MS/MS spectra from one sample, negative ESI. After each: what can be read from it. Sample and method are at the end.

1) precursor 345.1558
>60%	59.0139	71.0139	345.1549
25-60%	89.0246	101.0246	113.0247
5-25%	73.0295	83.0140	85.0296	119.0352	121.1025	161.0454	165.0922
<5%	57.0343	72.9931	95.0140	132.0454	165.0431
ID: Ion C16H25O8-, likely [M-H]- of C16H26O8; structure open. CE 27.5.
Annotated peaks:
345.1549 C16H25O8- precursor
165.0922 C10H13O2-
161.0454 C6H9O5-
121.1025 C9H13-
119.0352 C4H7O4-
113.0247 C5H5O3-
101.0246 C4H5O3-
95.0140 C5H3O2-
89.0246 C3H5O3-
85.0296 C4H5O2-
83.0140 C4H3O2-
73.0295 C3H5O2-
72.9931 C2HO3-
71.0139 C3H3O2-
59.0139 C2H3O2-
57.0343 C3H5O-

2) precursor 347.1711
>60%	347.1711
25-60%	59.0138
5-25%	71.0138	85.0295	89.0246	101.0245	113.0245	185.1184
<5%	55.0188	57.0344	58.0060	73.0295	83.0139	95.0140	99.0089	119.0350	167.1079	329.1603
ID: Ion C16H27O8-, likely [M-H]- of C16H28O8; structure open. CE 27.5.
Annotated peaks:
347.1711 C16H27O8- precursor
185.1184 C10H17O3-
167.1079 C10H15O2-
119.0350 C4H7O4-
113.0245 C5H5O3-
101.0245 C4H5O3-
99.0089 C4H3O3-
95.0140 C5H3O2-
89.0246 C3H5O3-
85.0295 C4H5O2-
83.0139 C4H3O2-
73.0295 C3H5O2-
71.0138 C3H3O2-
59.0138 C2H3O2-
57.0344 C3H5O-
55.0188 C3H3O-

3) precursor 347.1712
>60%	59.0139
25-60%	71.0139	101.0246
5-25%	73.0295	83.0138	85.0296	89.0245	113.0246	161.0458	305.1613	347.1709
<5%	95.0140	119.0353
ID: Ion C16H27O8-, likely [M-H]- of C16H28O8; structure open. CE 27.5.
Annotated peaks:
347.1709 C16H27O8- precursor
305.1613 C14H25O7- (C2H2O lost)
161.0458 C6H9O5-
119.0353 C4H7O4-
113.0246 C5H5O3-
101.0246 C4H5O3-
89.0245 C3H5O3-
85.0296 C4H5O2-
83.0138 C4H3O2-
73.0295 C3H5O2-
71.0139 C3H3O2-
59.0139 C2H3O2-

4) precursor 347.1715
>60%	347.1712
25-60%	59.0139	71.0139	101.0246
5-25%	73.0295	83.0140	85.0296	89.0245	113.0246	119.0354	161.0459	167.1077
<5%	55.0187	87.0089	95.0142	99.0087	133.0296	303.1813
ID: Ion C16H27O8-, likely [M-H]- of C16H28O8; structure open. CE 27.5.
Annotated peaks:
347.1712 C16H27O8- precursor
303.1813 C15H27O6- (CO2 lost)
167.1077 C10H15O2-
161.0459 C6H9O5-
133.0296 C8H5O2-
119.0354 C4H7O4-
113.0246 C5H5O3-
101.0246 C4H5O3-
99.0087 C4H3O3-
95.0142 C5H3O2-
89.0245 C3H5O3-
87.0089 C3H3O3-
85.0296 C4H5O2-
83.0140 C4H3O2-
73.0295 C3H5O2-
71.0139 C3H3O2-
59.0139 C2H3O2-
55.0187 C3H3O-

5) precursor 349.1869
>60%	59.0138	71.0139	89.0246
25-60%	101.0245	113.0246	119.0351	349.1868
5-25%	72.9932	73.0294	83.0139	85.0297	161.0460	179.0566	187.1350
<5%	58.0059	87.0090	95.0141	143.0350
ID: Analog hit: 2-(6-hydroxy-2,6-dimethylocta-2,7-dienoxy)-6-(hydroxymethyl)oxane-3,4,5-triol | C=CC(C)(O)CCC=C(C)COC1OC(CO)C(O)C(O)C1O | [M-H]- | delta +18.0106 | +H2O. That gives C16H29O8-. Most simply water added: a hydrated form, or a less dehydrated ion of the same compound, position undetermined. CE 27.5.
Annotated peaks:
349.1868 C16H29O8- precursor
187.1350 C10H19O3-
179.0566 C6H11O6-
161.0460 C6H9O5-
143.0350 C6H7O4-
119.0351 C4H7O4-
113.0246 C5H5O3-
101.0245 C4H5O3-
95.0141 C5H3O2-
89.0246 C3H5O3-
87.0090 C3H3O3-
85.0297 C4H5O2-
83.0139 C4H3O2-
73.0294 C3H5O2-
72.9932 C2HO3-
71.0139 C3H3O2-
59.0138 C2H3O2-

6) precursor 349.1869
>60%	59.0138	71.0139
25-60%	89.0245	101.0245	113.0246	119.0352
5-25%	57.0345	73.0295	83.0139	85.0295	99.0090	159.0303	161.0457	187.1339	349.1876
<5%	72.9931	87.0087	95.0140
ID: Level 3: related to the [M-H]- ion of 2-(6-hydroxy-2,6-dimethylocta-2,7-dienoxy)-6-(hydroxymethyl)oxane-3,4,5-triol, C=CC(C)(O)CCC=C(C)COC1OC(CO)C(O)C(O)C1O, with +H2O (+18.0106 Da). That gives C16H29O8-. Suggests water added: a hydrated form, or a less dehydrated ion of the same compound. CE 27.5.
Annotated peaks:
349.1876 C16H29O8- precursor
187.1339 C10H19O3-
161.0457 C6H9O5-
159.0303 C6H7O5-
119.0352 C4H7O4-
113.0246 C5H5O3-
101.0245 C4H5O3-
99.0090 C4H3O3-
95.0140 C5H3O2-
89.0245 C3H5O3-
87.0087 C3H3O3-
85.0295 C4H5O2-
83.0139 C4H3O2-
73.0295 C3H5O2-
72.9931 C2HO3-
71.0139 C3H3O2-
59.0138 C2H3O2-
57.0345 C3H5O-

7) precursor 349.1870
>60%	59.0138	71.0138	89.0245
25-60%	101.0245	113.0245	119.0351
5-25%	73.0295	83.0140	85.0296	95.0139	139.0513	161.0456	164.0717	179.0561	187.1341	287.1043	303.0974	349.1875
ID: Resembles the [M-H]- spectrum of 2-(6-hydroxy-2,6-dimethylocta-2,7-dienoxy)-6-(hydroxymethyl)oxane-3,4,5-triol (C=CC(C)(O)CCC=C(C)COC1OC(CO)C(O)C(O)C1O, m/z 331.1762); the precursor differs by +H2O. That gives C16H29O8-. Likely change: water added: a hydrated form, or a less dehydrated ion of the same compound. The scaffold is a hypothesis. CE 27.5.
Annotated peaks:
349.1875 C16H29O8- precursor
187.1341 C10H19O3-
179.0561 C6H11O6-
161.0456 C6H9O5-
119.0351 C4H7O4-
113.0245 C5H5O3-
101.0245 C4H5O3-
95.0139 C5H3O2-
89.0245 C3H5O3-
85.0296 C4H5O2-
83.0140 C4H3O2-
73.0295 C3H5O2-
71.0138 C3H3O2-
59.0138 C2H3O2-

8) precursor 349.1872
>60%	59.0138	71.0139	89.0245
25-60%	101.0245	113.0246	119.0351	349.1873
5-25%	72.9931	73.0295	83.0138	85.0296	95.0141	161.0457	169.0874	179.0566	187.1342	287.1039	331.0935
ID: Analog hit: 2-(6-hydroxy-2,6-dimethylocta-2,7-dienoxy)-6-(hydroxymethyl)oxane-3,4,5-triol | C=CC(C)(O)CCC=C(C)COC1OC(CO)C(O)C(O)C1O | [M-H]- | delta +18.0106 | +H2O. Ion formula C16H29O8-. Most simply water added: a hydrated form, or a less dehydrated ion of the same compound, position undetermined. The link is tentative. CE 27.5.
Annotated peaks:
349.1873 C16H29O8- precursor
187.1342 C10H19O3-
179.0566 C6H11O6-
161.0457 C6H9O5-
119.0351 C4H7O4-
113.0246 C5H5O3-
101.0245 C4H5O3-
95.0141 C5H3O2-
89.0245 C3H5O3-
85.0296 C4H5O2-
83.0138 C4H3O2-
73.0295 C3H5O2-
72.9931 C2HO3-
71.0139 C3H3O2-
59.0138 C2H3O2-

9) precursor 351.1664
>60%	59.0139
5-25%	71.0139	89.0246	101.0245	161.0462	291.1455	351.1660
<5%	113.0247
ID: Ion formula C15H27O9-; adduct and structure open. CE 27.5.
Annotated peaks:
351.1660 C15H27O9- precursor
291.1455 C13H23O7- (C2H4O2 lost)
161.0462 C6H9O5-
113.0247 C5H5O3-
101.0245 C4H5O3-
89.0246 C3H5O3-
71.0139 C3H3O2-
59.0139 C2H3O2-

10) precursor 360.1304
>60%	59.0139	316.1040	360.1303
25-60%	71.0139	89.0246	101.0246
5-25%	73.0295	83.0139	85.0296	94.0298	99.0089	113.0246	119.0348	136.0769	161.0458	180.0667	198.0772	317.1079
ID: Ion formula C15H22NO9-; adduct and structure open. CE 27.5.
Annotated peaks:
360.1303 C15H22NO9- precursor
316.1040 C13H18NO8- (C2H4O lost)
198.0772 C9H12NO4-
180.0667 C9H10NO3-
161.0458 C6H9O5-
136.0769 C8H10NO-
119.0348 C4H7O4-
113.0246 C5H5O3-
101.0246 C4H5O3-
99.0089 C4H3O3-
94.0298 C5H4NO-
89.0246 C3H5O3-
85.0296 C4H5O2-
83.0139 C4H3O2-
73.0295 C3H5O2-
71.0139 C3H3O2-
59.0139 C2H3O2-

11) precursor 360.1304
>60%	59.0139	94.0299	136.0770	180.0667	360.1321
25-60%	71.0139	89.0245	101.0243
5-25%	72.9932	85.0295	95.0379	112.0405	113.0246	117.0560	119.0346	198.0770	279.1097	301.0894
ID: Tentative composition C15H22NO9-. CE 27.5.
Annotated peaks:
360.1321 C15H22NO9- precursor
279.1097 C11H19O8- (C4H3NO lost)
198.0770 C9H12NO4-
180.0667 C9H10NO3-
136.0770 C8H10NO-
119.0346 C4H7O4-
117.0560 C5H9O3-
113.0246 C5H5O3-
112.0405 C5H6NO2-
101.0243 C4H5O3-
95.0379 C5H5NO-•
94.0299 C5H4NO-
89.0245 C3H5O3-
85.0295 C4H5O2-
72.9932 C2HO3-
71.0139 C3H3O2-
59.0139 C2H3O2-

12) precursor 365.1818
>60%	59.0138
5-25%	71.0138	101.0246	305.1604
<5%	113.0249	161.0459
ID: Ion formula C16H29O9-; adduct and structure open. Class: Fatty Acyls. CE 27.5.
Annotated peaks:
305.1604 C14H25O7- (C2H4O2 lost)
161.0459 C6H9O5-
101.0246 C4H5O3-
71.0138 C3H3O2-
59.0138 C2H3O2-

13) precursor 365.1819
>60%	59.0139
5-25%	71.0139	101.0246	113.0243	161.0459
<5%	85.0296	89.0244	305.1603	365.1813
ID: Ion formula C16H29O9-; adduct and structure open. CE 27.5.
Annotated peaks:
365.1813 C16H29O9- precursor
305.1603 C14H25O7- (C2H4O2 lost)
161.0459 C6H9O5-
113.0243 C5H5O3-
101.0246 C4H5O3-
89.0244 C3H5O3-
85.0296 C4H5O2-
71.0139 C3H3O2-
59.0139 C2H3O2-

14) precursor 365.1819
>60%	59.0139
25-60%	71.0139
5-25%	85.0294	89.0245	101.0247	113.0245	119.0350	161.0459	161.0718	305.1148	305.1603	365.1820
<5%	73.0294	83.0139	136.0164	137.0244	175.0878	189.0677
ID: Ion formula C16H29O9-; adduct and structure open. Class: Fatty Acyls. CE 27.5.
Annotated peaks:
365.1820 C16H29O9- precursor
305.1603 C14H25O7- (C2H4O2 lost)
161.0459 C6H9O5-
119.0350 C4H7O4-
113.0245 C5H5O3-
101.0247 C4H5O3-
89.0245 C3H5O3-
85.0294 C4H5O2-
73.0294 C3H5O2-
71.0139 C3H3O2-
59.0139 C2H3O2-

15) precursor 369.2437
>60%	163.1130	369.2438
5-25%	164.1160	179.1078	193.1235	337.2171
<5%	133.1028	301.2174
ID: Ion C24H33O3-, likely [M-H]- of C24H34O3; structure open. Class: Benzene and substituted derivatives. CE 27.5.
Annotated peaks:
369.2438 C24H33O3- precursor
337.2171 C23H29O2- (CH4O lost)
301.2174 C20H29O2- (C4H4O lost)
193.1235 C12H17O2-
179.1078 C11H15O2-
163.1130 C11H15O-
133.1028 C10H13-

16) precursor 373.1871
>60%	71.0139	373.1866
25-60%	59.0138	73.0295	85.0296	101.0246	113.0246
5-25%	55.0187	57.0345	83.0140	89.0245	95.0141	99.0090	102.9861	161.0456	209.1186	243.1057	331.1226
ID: Tentative: 2-[2-[(Z)-pent-2-enyl]-3-[3,4,5-trihydroxy-6-(hydroxymethyl)oxan-2-yl]oxycyclopentyl]acetic acid (C18H30O8, [M-H]-), CCC=CCC1C(CC(=O)O)CCC1OC1OC(CO)C(O)C(O)C1O, or a close isomer. Class: Lipids and lipid-like molecules / Fatty Acyls. CE 27.5.
Annotated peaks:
373.1866 C18H29O8- precursor
113.0246 C5H5O3-
101.0246 C4H5O3-
95.0141 C5H3O2-
89.0245 C3H5O3-
85.0296 C4H5O2-
83.0140 C4H3O2-
73.0295 C3H5O2-
71.0139 C3H3O2-
59.0138 C2H3O2-
57.0345 C3H5O-
55.0187 C3H3O-

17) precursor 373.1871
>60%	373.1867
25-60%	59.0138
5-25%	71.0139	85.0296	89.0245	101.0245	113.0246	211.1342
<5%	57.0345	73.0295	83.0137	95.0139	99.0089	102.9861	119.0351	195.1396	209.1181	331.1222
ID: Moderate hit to 2-[2-[(Z)-pent-2-enyl]-3-[3,4,5-trihydroxy-6-(hydroxymethyl)oxan-2-yl]oxycyclopentyl]acetic acid, CCC=CCC1C(CC(=O)O)CCC1OC1OC(CO)C(O)C(O)C1O; C18H30O8 as [M-H]-. The formula is firmer than the structure. (Lipids and lipid-like molecules / Fatty Acyls). CE 27.5.
Annotated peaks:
373.1867 C18H29O8- precursor
211.1342 C12H19O3-
119.0351 C4H7O4-
113.0246 C5H5O3-
101.0245 C4H5O3-
95.0139 C5H3O2-
89.0245 C3H5O3-
85.0296 C4H5O2-
83.0137 C4H3O2-
73.0295 C3H5O2-
71.0139 C3H3O2-
59.0138 C2H3O2-
57.0345 C3H5O-

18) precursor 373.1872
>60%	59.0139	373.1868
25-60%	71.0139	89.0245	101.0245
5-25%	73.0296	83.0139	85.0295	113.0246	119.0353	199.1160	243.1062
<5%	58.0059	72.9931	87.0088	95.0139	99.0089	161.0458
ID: C18H30O8, [M-H]-: 2-[2-[(Z)-pent-2-enyl]-3-[3,4,5-trihydroxy-6-(hydroxymethyl)oxan-2-yl]oxycyclopentyl]acetic acid or an isomer (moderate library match). CCC=CCC1C(CC(=O)O)CCC1OC1OC(CO)C(O)C(O)C1O. CE 27.5.
Annotated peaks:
373.1868 C18H29O8- precursor
119.0353 C4H7O4-
113.0246 C5H5O3-
101.0245 C4H5O3-
95.0139 C5H3O2-
89.0245 C3H5O3-
87.0088 C3H3O3-
85.0295 C4H5O2-
83.0139 C4H3O2-
73.0296 C3H5O2-
72.9931 C2HO3-
71.0139 C3H3O2-
59.0139 C2H3O2-

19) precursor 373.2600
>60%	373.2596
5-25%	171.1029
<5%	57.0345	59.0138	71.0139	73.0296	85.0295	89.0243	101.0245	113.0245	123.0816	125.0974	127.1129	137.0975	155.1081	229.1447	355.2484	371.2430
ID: Ion C20H37O6-, likely [M-H]- of C20H38O6; structure open. CE 27.5.
Annotated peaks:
373.2596 C20H37O6- precursor
229.1447 C12H21O4-
171.1029 C9H15O3-
155.1081 C9H15O2-
137.0975 C9H13O-
127.1129 C8H15O-
125.0974 C8H13O-
123.0816 C8H11O-
113.0245 C5H5O3-
101.0245 C4H5O3-
89.0243 C3H5O3-
85.0295 C4H5O2-
73.0296 C3H5O2-
71.0139 C3H3O2-
59.0138 C2H3O2-
57.0345 C3H5O-

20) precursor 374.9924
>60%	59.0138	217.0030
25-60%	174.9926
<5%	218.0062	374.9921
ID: No annotation. CE 27.5.

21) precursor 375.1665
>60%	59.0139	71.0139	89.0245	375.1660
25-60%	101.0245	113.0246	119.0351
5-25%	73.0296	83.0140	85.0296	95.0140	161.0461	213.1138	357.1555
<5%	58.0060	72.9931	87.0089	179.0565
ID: Ion C17H27O9-, likely [M-H]- of C17H28O9; structure open. CE 27.5.
Annotated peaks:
375.1660 C17H27O9- precursor
357.1555 C17H25O8- (H2O lost)
213.1138 C11H17O4-
179.0565 C6H11O6-
161.0461 C6H9O5-
119.0351 C4H7O4-
113.0246 C5H5O3-
101.0245 C4H5O3-
95.0140 C5H3O2-
89.0245 C3H5O3-
85.0296 C4H5O2-
83.0140 C4H3O2-
73.0296 C3H5O2-
72.9931 C2HO3-
71.0139 C3H3O2-
59.0139 C2H3O2-

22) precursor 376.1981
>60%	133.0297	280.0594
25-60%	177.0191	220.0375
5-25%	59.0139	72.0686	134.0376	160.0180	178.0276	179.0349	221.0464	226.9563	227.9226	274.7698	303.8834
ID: No annotation. CE 27.5.

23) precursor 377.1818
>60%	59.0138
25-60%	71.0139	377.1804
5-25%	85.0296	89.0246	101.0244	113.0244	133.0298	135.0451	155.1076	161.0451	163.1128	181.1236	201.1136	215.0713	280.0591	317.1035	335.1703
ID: Unassigned. CE 27.5.

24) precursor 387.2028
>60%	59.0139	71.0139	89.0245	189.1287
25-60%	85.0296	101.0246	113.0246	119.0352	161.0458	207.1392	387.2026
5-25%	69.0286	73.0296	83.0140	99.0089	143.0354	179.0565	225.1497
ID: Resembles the [M-H]- spectrum of 2-(6-hydroxy-2,6-dimethylocta-2,7-dienoxy)-6-(hydroxymethyl)oxane-3,4,5-triol (C=CC(C)(O)CCC=C(C)COC1OC(CO)C(O)C(O)C1O, m/z 331.1762); the precursor differs by +C3H4O. Ion C19H31O8-, neutral C19H32O8. The formula is firmer than the structure. CE 27.5.
Annotated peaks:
387.2026 C19H31O8- precursor
225.1497 C13H21O3-
207.1392 C13H19O2-
161.0458 C6H9O5-
143.0354 C6H7O4-
119.0352 C4H7O4-
113.0246 C5H5O3-
101.0246 C4H5O3-
99.0089 C4H3O3-
89.0245 C3H5O3-
85.0296 C4H5O2-
83.0140 C4H3O2-
73.0296 C3H5O2-
71.0139 C3H3O2-
59.0139 C2H3O2-

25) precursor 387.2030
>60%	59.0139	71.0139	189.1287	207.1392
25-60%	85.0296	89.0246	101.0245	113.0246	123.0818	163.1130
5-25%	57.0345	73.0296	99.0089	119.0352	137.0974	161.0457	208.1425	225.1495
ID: Ion C19H31O8-, likely [M-H]- of C19H32O8; structure open. CE 27.5.
Annotated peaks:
225.1495 C13H21O3-
207.1392 C13H19O2-
189.1287 C13H17O-
163.1130 C11H15O-
161.0457 C6H9O5-
137.0974 C9H13O-
123.0818 C8H11O-
119.0352 C4H7O4-
113.0246 C5H5O3-
101.0245 C4H5O3-
99.0089 C4H3O3-
89.0246 C3H5O3-
85.0296 C4H5O2-
73.0296 C3H5O2-
71.0139 C3H3O2-
59.0139 C2H3O2-
57.0345 C3H5O-

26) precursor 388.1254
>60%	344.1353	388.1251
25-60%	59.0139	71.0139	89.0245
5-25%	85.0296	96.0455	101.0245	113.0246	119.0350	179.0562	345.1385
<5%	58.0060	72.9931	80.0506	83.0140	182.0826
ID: Ion C16H22NO10-, likely [M-H]- of C16H23NO10; structure open. CE 27.5.
Annotated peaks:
388.1251 C16H22NO10- precursor
344.1353 C15H22NO8- (CO2 lost)
182.0826 C9H12NO3-
179.0562 C6H11O6-
119.0350 C4H7O4-
113.0246 C5H5O3-
101.0245 C4H5O3-
96.0455 C5H6NO-
89.0245 C3H5O3-
85.0296 C4H5O2-
83.0140 C4H3O2-
71.0139 C3H3O2-
59.0139 C2H3O2-

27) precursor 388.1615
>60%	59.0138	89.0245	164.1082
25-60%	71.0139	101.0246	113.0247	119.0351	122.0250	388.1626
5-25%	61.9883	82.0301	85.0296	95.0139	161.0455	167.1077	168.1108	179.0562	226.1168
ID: Ion formula C17H26NO9-; adduct and structure open. CE 27.5.
Annotated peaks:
388.1626 C17H26NO9- precursor
179.0562 C6H11O6-
167.1077 C10H15O2-
164.1082 C10H14NO-
161.0455 C6H9O5-
122.0250 C6H4NO2-
119.0351 C4H7O4-
113.0247 C5H5O3-
101.0246 C4H5O3-
95.0139 C5H3O2-
89.0245 C3H5O3-
85.0296 C4H5O2-
82.0301 C4H4NO-
71.0139 C3H3O2-
59.0138 C2H3O2-

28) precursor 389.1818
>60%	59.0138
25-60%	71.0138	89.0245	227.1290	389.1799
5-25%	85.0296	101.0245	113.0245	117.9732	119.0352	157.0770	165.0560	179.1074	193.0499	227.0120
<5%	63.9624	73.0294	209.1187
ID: Ion C18H29O9-, likely [M-H]- of C18H30O9; structure open. CE 27.5.
Annotated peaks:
389.1799 C18H29O9- precursor
227.1290 C12H19O4-
209.1187 C12H17O3-
179.1074 C11H15O2-
165.0560 C9H9O3-
119.0352 C4H7O4-
113.0245 C5H5O3-
101.0245 C4H5O3-
89.0245 C3H5O3-
85.0296 C4H5O2-
73.0294 C3H5O2-
71.0138 C3H3O2-
59.0138 C2H3O2-

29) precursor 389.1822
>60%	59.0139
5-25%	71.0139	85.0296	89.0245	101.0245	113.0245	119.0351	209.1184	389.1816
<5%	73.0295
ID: Ion C18H29O9-, likely [M-H]- of C18H30O9; structure open. Class: Fatty Acyls. CE 27.5.
Annotated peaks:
389.1816 C18H29O9- precursor
209.1184 C12H17O3-
119.0351 C4H7O4-
113.0245 C5H5O3-
101.0245 C4H5O3-
89.0245 C3H5O3-
85.0296 C4H5O2-
71.0139 C3H3O2-
59.0139 C2H3O2-

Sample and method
Study organism: Lygodium japonicum
Mass spectrometer: Q Exactive
Title: Reference metabolome of Lygodium japonicum, several tissues, redundant spectra removed
